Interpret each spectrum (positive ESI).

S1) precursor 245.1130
mass 69.0700; y 3 | mass 70.0650; y 100; ion C4H8N+ | mass 84.0446; y 2 | mass 84.0806; y 2 | mass 86.0963; y 46; ion C5H12N+ | mass 200.7643; y 2 | mass 245.1133; y 4; ion precursor
Call: Tentative composition C10H17N2O5+. Retention time: 652 s. Energy setting: 50.
Chance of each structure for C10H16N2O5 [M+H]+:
- Prolylglutamic acid, O=C(O)CCC(NC(=O)C1CCCN1)C(=O)O, p=0.13
- Glu-Pro, NC(CCC(=O)O)C(=O)N1CCCC1C(=O)O, p=0.03
- none of these, p=0.84

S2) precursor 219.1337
mass 56.0495; y 27; ion C3H6N+ | mass 60.0444; y 55; ion C2H6NO+ | mass 70.0652; y 33; ion C4H8N+ | mass 72.0807; y 51; ion C4H10N+ | mass 74.0600; y 100; ion C3H8NO+ | mass 86.0963; y 74; ion C5H12N+ | mass 95.0603; y 50; ion C5H7N2+ | mass 142.9646; y 15 | mass 176.1223; y 22
Call: The ion is C9H19N2O4+. Class: Carboxylic acids and derivatives. Retention time: 652 s. Energy setting: 50.

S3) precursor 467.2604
mass 58.0651; y 20; ion C3H8N+ | mass 70.0650; y 17; ion C4H8N+ | mass 84.0808; y 46; ion C5H10N+ | mass 110.0712; y 100; ion C5H8N3+ | mass 110.0965; y 33; ion C7H12N+ | mass 148.8716; y 12 | mass 231.1238; y 16; ion C12H15N4O+
Call: Ion C21H35N6O6+; neutral C21H34N6O6, RDBE 8; structure open. Retention time: 652 s. Energy setting: 50.

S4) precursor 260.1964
mass 56.0494; y 2; ion C3H6N+ | mass 84.0806; y 100; ion C5H10N+ | mass 86.0962; y 2; ion C5H12N+ | mass 101.1072; y 1; ion C5H13N2+ | mass 129.1020; y 5; ion C6H13N2O+ | mass 130.0862; y 2; ion C6H12NO2+ | mass 147.1127; y 4; ion C6H15N2O2+ | mass 243.1705; y 3; ion C12H23N2O3+ (NH3 lost) | mass 260.1971; y 2; ion precursor
Call: [M+H]+ of H-Lys-Leu-OH (C12H25N3O3); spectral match. CC(C)CC(NC(=O)C(N)CCCCN)C(=O)O Regioisomers cannot be ruled out by MS2. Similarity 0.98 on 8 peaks. Retention time: 652 s. Energy setting: 50.

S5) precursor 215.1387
mass 55.0542; y 1 | mass 70.0650; y 100; ion C4H8N+ | mass 72.0807; y 4 | mass 116.0709; y 3 | mass 187.1228; y 1 | mass 215.1399; y 3; ion precursor
Call: The ion is C10H19N2O3+. May be an in-source fragment. Retention time: 653 s. Energy setting: 50.

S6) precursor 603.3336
mass 70.0650; y 8; ion C4H8N+ | mass 72.0808; y 13; ion C4H10N+ | mass 84.0444; y 7; ion C4H6NO+ | mass 84.0806; y 100; ion C5H10N+ | mass 86.0965; y 9; ion C5H12N+ | mass 93.8868; y 3 | mass 93.9435; y 3 | mass 102.0553; y 8; ion C4H8NO2+ | mass 129.1019; y 33; ion C6H13N2O+ | mass 137.0240; y 4 | mass 155.0533; y 3 | mass 183.1490; y 6; ion C10H19N2O+ | mass 210.1614; y 3 | mass 228.1739; y 3 | mass 245.0780; y 7; ion C10H9N6O2+
Call: The ion is C26H47N6O10+. Retention time: 653 s. Energy setting: 50.

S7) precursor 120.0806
mass 42.0338; y 2; ion C2H4N+ (C6H6 lost) | mass 46.0287; y 2 | mass 56.0494; y 38; ion C3H6N+ (C5H4 lost) | mass 57.0334; y 4 | mass 69.9923; y 1 | mass 74.0599; y 39 | mass 77.0383; y 3; ion C6H5+ (C2H5N lost) | mass 84.0443; y 3 | mass 91.0540; y 5; ion C7H7+ (CH3N lost) | mass 93.0698; y 9; ion C7H9+ (HCN lost) | mass 102.0547; y 8 | mass 103.0541; y 50; ion C8H7+ (NH3 lost) | mass 120.0806; y 100; ion precursor
Call: The ion is C8H10N+. May be an in-source fragment. Retention time: 653 s. Energy setting: 50.

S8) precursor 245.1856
mass 69.0697; y 2 | mass 70.0650; y 100; ion C4H8N+ | mass 84.0445; y 2 | mass 86.0963; y 38; ion C5H12N+ | mass 174.8867; y 1
Call: Ion C12H25N2O3+, likely [M+H]+ of C12H24N2O3; structure open. Retention time: 653 s. Energy setting: 50.

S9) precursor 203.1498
mass 46.0652; y 33; ion C2H8N+ | mass 70.0651; y 100; ion C4H8N+ | mass 71.0603; y 18; ion C3H7N2+ | mass 74.0597; y 21; ion C3H8NO+ | mass 86.0964; y 47; ion C5H12N+ | mass 88.0866; y 26; ion C3H10N3+ | mass 106.0071; y 11 | mass 116.0702; y 18; ion C5H10NO2+ (C3H9N3 lost) | mass 130.0505; y 19 | mass 132.1026; y 16; ion C6H14NO2+ (C2H5N3 lost) | mass 158.1294; y 21; ion C7H16N3O+ (CH3NO lost) | mass 159.0776; y 13 | mass 203.1510; y 20; ion precursor
Call: Ion C8H19N4O2+, likely [M+H]+ of C8H18N4O2; structure open. Class: Carboxylic acids and derivatives. Retention time: 653 s. Energy setting: 50.

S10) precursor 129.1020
mass 40.9037; y 2 | mass 41.0385; y 3 | mass 56.0491; y 6; ion C3H6N+ (C3H7NO lost) | mass 83.0607; y 1 | mass 83.0684; y 1 | mass 84.0443; y 100; ion C4H6NO+ (C2H7N lost) | mass 84.0807; y 28; ion C5H10N+ (CH3NO lost) | mass 129.1025; y 4; ion precursor
Call: The ion is C6H13N2O+. May be an in-source fragment. Retention time: 653 s. Energy setting: 50.

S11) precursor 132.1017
mass 41.0385; y 3; ion C3H5+ (C3H9NO2 lost) | mass 43.0542; y 4; ion C3H7+ (C3H7NO2 lost) | mass 44.0494; y 13; ion C2H6N+ (C4H8O2 lost) | mass 56.0494; y 3 | mass 57.0333; y 4 | mass 58.0287; y 1 | mass 58.0652; y 2 | mass 68.0494; y 2 | mass 69.0698; y 6; ion C5H9+ (CH5NO2 lost) | mass 84.0442; y 18 | mass 85.0476; y 2 | mass 86.0317; y 2 | mass 86.0486; y 10 | mass 86.0592; y 5 | mass 86.0963; y 100; ion C5H12N+ (CH2O2 lost) | mass 132.1019; y 3; ion precursor
Call: [M+H]+ of C6H13NO2. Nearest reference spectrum Leucine, CC(C)CC(N)C(=O)O; the fit is partial, so an isomer is as likely. The spectrum does not separate it from Norleucine (CCCCC(N)C(=O)O). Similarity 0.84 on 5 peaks. May be an in-source fragment of S9. Retention time: 653 s. Energy setting: 50.

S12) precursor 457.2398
mass 60.0443; y 15; ion C2H6NO+ | mass 70.0651; y 3 | mass 74.0598; y 10; ion C3H8NO+ | mass 83.0605; y 4 | mass 86.0963; y 47; ion C5H12N+ | mass 87.0554; y 5; ion C3H7N2O+ | mass 93.0445; y 4 | mass 95.0606; y 9; ion C5H7N2+ | mass 110.0711; y 100; ion C5H8N3+ | mass 122.0712; y 4; ion C6H8N3+ | mass 128.1067; y 9; ion C7H14NO+ | mass 156.0766; y 72; ion C6H10N3O2+ | mass 167.0926; y 3 | mass 173.1282; y 39; ion C8H17N2O2+ | mass 195.0878; y 5; ion C8H11N4O2+ | mass 201.1230; y 7; ion C9H17N2O3+ | mass 239.1134; y 15; ion C10H15N4O3+ | mass 257.1246; y 18; ion C10H17N4O4+
Call: Ion C19H33N6O7+, likely [M+H]+ of C19H32N6O7; structure open. Class: Polypeptides. Retention time: 654 s. Energy setting: 50.
Chance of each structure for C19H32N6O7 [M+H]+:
- CC(C)CC(NC(=O)C(N)CO)C(=O)NC(C(=O)NC(Cc1cnc[nH]1)C(=O)O)C(C)O (in silico), p=0.07
- CCC(C)C(NC(=O)C(N)CO)C(=O)NC(C(=O)NC(Cc1cnc[nH]1)C(=O)O)C(C)O (in silico), p=0.06
- none of these, p=0.87

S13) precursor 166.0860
mass 56.0493; y 2 | mass 74.0236; y 4 | mass 79.0540; y 2; ion C6H7+ (C3H5NO2 lost) | mass 91.0542; y 1; ion C7H7+ (C2H5NO2 lost) | mass 93.0696; y 2; ion C7H9+ (C2H3NO2 lost) | mass 103.0540; y 14; ion C8H7+ (CH5NO2 lost) | mass 107.0490; y 3; ion C7H7O+ (C2H5NO lost) | mass 120.0806; y 100; ion C8H10N+ (CH2O2 lost) | mass 131.0489; y 2; ion C9H7O+ (H2O + NH3 lost)
Call: Level 2: Phenylalanine | C9H11NO2 | [M+H]+ | NC(Cc1ccccc1)C(=O)O. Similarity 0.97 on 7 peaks. Retention time: 654 s. Energy setting: 50.

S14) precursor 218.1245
mass 60.0555; y 37 | mass 70.0650; y 100; ion C4H8N+ | mass 71.0491; y 3 | mass 72.0806; y 7; ion C4H10N+ | mass 74.0234; y 3 | mass 98.0601; y 2; ion C5H8NO+ | mass 112.0867; y 12; ion C5H10N3+ | mass 113.0710; y 5; ion C5H9N2O+ | mass 114.0550; y 6 | mass 115.0868; y 3; ion C5H11N2O+ | mass 116.0705; y 27; ion C5H10NO2+ | mass 130.0975; y 10; ion C5H12N3O+ (C2H4N2O2 lost) | mass 141.0653; y 3; ion C6H9N2O2+ (CH7N3O lost) | mass 158.0920; y 12; ion C6H12N3O2+ (CH4N2O lost) | mass 159.0762; y 7; ion C6H11N2O3+ (CH5N3 lost) | mass 175.1187; y 55; ion C6H15N4O2+ (HNCO lost) | mass 201.0977; y 10; ion C7H13N4O3+ (NH3 lost) | mass 218.1245; y 7; ion precursor
Call: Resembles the [M+H]+ spectrum of Valylarginine (CC(C)C(N)C(=O)NC(CCCN=C(N)N)C(=O)O, m/z 274.1874); the precursor differs by -C4H8. So [M+H]+ of C7H15N5O3. The formula is firmer than the structure. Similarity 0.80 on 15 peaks. Retention time: 654 s. Energy setting: 50.

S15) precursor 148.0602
mass 41.0385; y 3 | mass 56.0493; y 68; ion C3H6N+ (C2H4O4 lost) | mass 61.0105; y 42 | mass 74.0237; y 2 | mass 74.0599; y 4 | mass 84.0442; y 100; ion C4H6NO+ (CH2O2 + H2O lost) | mass 85.0282; y 3 | mass 85.0476; y 10 | mass 86.0485; y 35 | mass 87.0262; y 6 | mass 102.0548; y 15; ion C4H8NO2+ (CH2O2 lost) | mass 104.0518; y 15 | mass 104.0595; y 8 | mass 132.0543; y 8 | mass 133.0313; y 13
Call: The ion is C5H10NO4+. May be an in-source fragment. Retention time: 654 s. Energy setting: 50.

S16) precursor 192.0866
mass 56.0494; y 43; ion C3H6N+ | mass 57.0336; y 57; ion C3H5O+ | mass 59.9727; y 16 | mass 88.0393; y 45; ion C3H6NO2+ | mass 146.0817; y 100; ion C6H12NO3+ (CH2O2 lost)
Call: Ion C7H14NO5+, likely [M+H]+ of C7H13NO5; structure open. Retention time: 654 s. Energy setting: 50.
Chance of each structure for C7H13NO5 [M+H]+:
- CC1(C(=O)O)NC(CO)(CO)CO1, p=0.34
- none of these, p=0.66

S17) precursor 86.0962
mass 41.0385; y 26; ion C3H5+ (C2H7N lost) | mass 42.0337; y 3 | mass 43.0541; y 32; ion C3H7+ (C2H5N lost) | mass 44.0494; y 86; ion C2H6N+ (C3H6 lost) | mass 52.9945; y 2 | mass 56.0494; y 4; ion C3H6N+ (C2H6 lost) | mass 57.0571; y 7 | mass 58.0650; y 3; ion C3H8N+ (C2H4 lost) | mass 68.0495; y 3 | mass 69.0334; y 3 | mass 69.0698; y 27; ion C5H9+ (NH3 lost) | mass 86.0963; y 100; ion precursor
Call: The ion is C5H12N+. May be an in-source fragment. Retention time: 654 s. Energy setting: 50.

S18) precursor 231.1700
mass 55.0542; y 17; ion C4H7+ | mass 69.0698; y 7 | mass 70.0650; y 9; ion C4H8N+ | mass 72.0806; y 100; ion C4H10N+ | mass 84.0808; y 2; ion C5H10N+ | mass 86.0963; y 73; ion C5H12N+ | mass 116.0703; y 2; ion C5H10NO2+
Call: ValylIsoleucine, C11H22N2O3, [M+H]+, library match (level 2). SMILES CCC(C)C(NC(=O)C(N)C(C)C)C(=O)O Regioisomers cannot be ruled out by MS2. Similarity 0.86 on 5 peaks. Retention time: 655 s. Energy setting: 50.

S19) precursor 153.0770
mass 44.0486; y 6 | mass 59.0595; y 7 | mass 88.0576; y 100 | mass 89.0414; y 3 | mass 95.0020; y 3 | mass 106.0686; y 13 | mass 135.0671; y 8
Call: No annotation. Retention time: 655 s. Energy setting: 50.

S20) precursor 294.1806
mass 56.0493; y 2; ion C3H6N+ | mass 84.0806; y 100; ion C5H10N+ | mass 101.1072; y 2; ion C5H13N2+ | mass 103.0542; y 1 | mass 120.0805; y 16; ion C8H10N+ | mass 129.1020; y 8; ion C6H13N2O+ | mass 130.0860; y 7; ion C6H12NO2+ | mass 147.1126; y 6; ion C6H15N2O2+ | mass 277.1543; y 2; ion C15H21N2O3+ (NH3 lost) | mass 294.1807; y 2; ion precursor
Call: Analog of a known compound (NCCCCC(NC(=O)Cc1ccccc1)C(=O)O); mass difference +29.0265, +CH3N. Likely C15H23N3O3, observed as [M+H]+. The formula is firmer than the structure. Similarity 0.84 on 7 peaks. Retention time: 655 s. Energy setting: 50.

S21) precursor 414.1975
mass 70.0650; y 100; ion C4H8N+ | mass 84.0807; y 7; ion C5H10N+ | mass 86.0598; y 17; ion C4H8NO+ | mass 110.0963; y 5; ion C7H12N+ | mass 127.0870; y 8; ion C6H11N2O+ | mass 129.0665; y 5; ion C5H9N2O2+ | mass 189.0872; y 22; ion C7H13N2O4+ | mass 286.1399; y 6; ion C12H20N3O5+ | mass 315.8346; y 3
Call: Ion C17H28N5O7+, likely [M+H]+ of C17H27N5O7; structure open. Retention time: 655 s. Energy setting: 50.

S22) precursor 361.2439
mass 56.0494; y 13; ion C3H6N+ | mass 70.0651; y 30; ion C4H8N+ | mass 74.0599; y 17; ion C3H8NO+ | mass 84.0444; y 13; ion C4H6NO+ | mass 84.0806; y 100; ion C5H10N+ | mass 86.0967; y 17; ion C5H12N+ | mass 129.1021; y 99; ion C6H13N2O+ | mass 130.0863; y 10; ion C6H12NO2+ | mass 183.1185; y 6 | mass 187.1438; y 16; ion C9H19N2O2+ | mass 328.9170; y 6 | mass 330.0626; y 5
Call: Ion C16H33N4O5+, likely [M+H]+ of C16H32N4O5; structure open. Retention time: 655 s. Energy setting: 50.
Chance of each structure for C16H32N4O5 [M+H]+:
- Thr-Lys-Leu, CC(C)CC(NC(=O)C(CCCCN)NC(=O)C(N)C(C)O)C(=O)O, p=0.27
- Thr-Lys-Ile, CCC(C)C(NC(=O)C(CCCCN)NC(=O)C(N)C(C)O)C(=O)O, p=0.05
- none of these, p=0.68

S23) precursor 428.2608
mass 51.9137; y 7 | mass 70.0649; y 100; ion C4H8N+ | mass 72.0806; y 20; ion C4H10N+ | mass 105.8976; y 10 | mass 127.0867; y 32; ion C6H11N2O+ | mass 155.0809; y 12; ion C7H11N2O2+ | mass 175.1183; y 11; ion C6H15N4O2+ | mass 207.8518; y 8 | mass 428.2624; y 23; ion precursor
Call: Ion C18H34N7O5+, likely [M+H]+ of C18H33N7O5; structure open. Retention time: 656 s. Energy setting: 50.
Chance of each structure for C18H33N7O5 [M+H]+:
- CC(C)C(N)C(=O)NCC(=O)N1CCCC1C(=O)NC(CCCNC(=N)N)C(=O)O (in silico), p=0.11
- none of these, p=0.89

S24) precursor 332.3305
mass 58.0650; y 30; ion C3H8N+ | mass 70.0651; y 20; ion C4H8N+ | mass 84.0807; y 15; ion C5H10N+ | mass 86.0970; y 5; ion C5H12N+ | mass 91.0541; y 100; ion C7H7+ | mass 107.0577; y 5 | mass 129.1029; y 8 | mass 240.2687; y 19; ion C16H34N+ (C7H8 lost) | mass 274.2359; y 5 | mass 277.8033; y 4 | mass 332.3305; y 34; ion precursor
Call: The ion is C23H42N+. Retention time: 656 s. Energy setting: 50.

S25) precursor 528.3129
mass 70.0650; y 100; ion C4H8N+ | mass 72.0807; y 37; ion C4H10N+ | mass 84.0807; y 31; ion C5H10N+ | mass 86.8711; y 9 | mass 127.0866; y 22; ion C6H11N2O+ | mass 129.1018; y 59; ion C6H13N2O+ | mass 130.0864; y 14; ion C6H12NO2+ | mass 147.1123; y 12; ion C6H15N2O2+ | mass 155.0811; y 9; ion C7H11N2O2+ | mass 157.0968; y 13; ion C7H13N2O2+ | mass 244.1656; y 34; ion C11H22N3O3+ | mass 301.1875; y 22; ion C13H25N4O4+ | mass 372.2246; y 21; ion C16H30N5O5+ | mass 528.3141; y 14; ion precursor
Call: Ion C23H42N7O7+, likely [M+H]+ of C23H41N7O7; structure open. Retention time: 656 s. Energy setting: 50.

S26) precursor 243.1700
mass 56.0493; y 3 | mass 67.0540; y 3 | mass 84.0806; y 100; ion C5H10N+ | mass 85.0650; y 3 | mass 86.0964; y 2 | mass 98.0962; y 3 | mass 112.0756; y 1 | mass 226.1416; y 1 | mass 243.1698; y 4; ion precursor
Call: The ion is C12H23N2O3+. Retention time: 656 s. Energy setting: 50.

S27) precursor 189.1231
mass 44.0494; y 39; ion C2H6N+ | mass 68.0922; y 13 | mass 72.0807; y 74; ion C4H10N+ | mass 86.0602; y 31; ion C4H8NO+ | mass 86.0962; y 100; ion C5H12N+
Call: The ion is C8H17N2O3+. May be an in-source fragment. Retention time: 656 s. Energy setting: 50.

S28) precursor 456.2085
mass 70.0650; y 100; ion C4H8N+ | mass 86.0598; y 45; ion C4H8NO+ | mass 127.0870; y 13; ion C6H11N2O+ | mass 143.0817; y 20; ion C6H11N2O2+ | mass 171.0765; y 21; ion C7H11N2O3+ | mass 189.0870; y 47; ion C7H13N2O4+ | mass 246.1567; y 7; ion C9H20N5O3+ | mass 286.1392; y 30; ion C12H20N3O5+ | mass 339.3436; y 7
Call: Ion C19H30N5O8+, likely [M+H]+ of C19H29N5O8; structure open. Retention time: 656 s. Energy setting: 50.

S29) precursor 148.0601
mass 41.0384; y 3 | mass 56.0494; y 45; ion C3H6N+ (C2H4O4 lost) | mass 57.0529; y 1 | mass 61.0105; y 22 | mass 74.0236; y 3 | mass 74.0600; y 2 | mass 84.0442; y 100; ion C4H6NO+ (CH2O2 + H2O lost) | mass 85.0284; y 3 | mass 85.0472; y 9 | mass 86.0484; y 33 | mass 87.0263; y 3 | mass 87.0327; y 3 | mass 102.0547; y 15; ion C4H8NO2+ (CH2O2 lost) | mass 104.0527; y 7 | mass 104.0602; y 10 | mass 130.0491; y 3 | mass 132.0544; y 11 | mass 133.0315; y 7
Call: The ion is C5H10NO4+. May be an in-source fragment. Retention time: 657 s. Energy setting: 50.

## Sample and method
Mass spectrometer: Thermo Orbitrap Exploris 240
Sample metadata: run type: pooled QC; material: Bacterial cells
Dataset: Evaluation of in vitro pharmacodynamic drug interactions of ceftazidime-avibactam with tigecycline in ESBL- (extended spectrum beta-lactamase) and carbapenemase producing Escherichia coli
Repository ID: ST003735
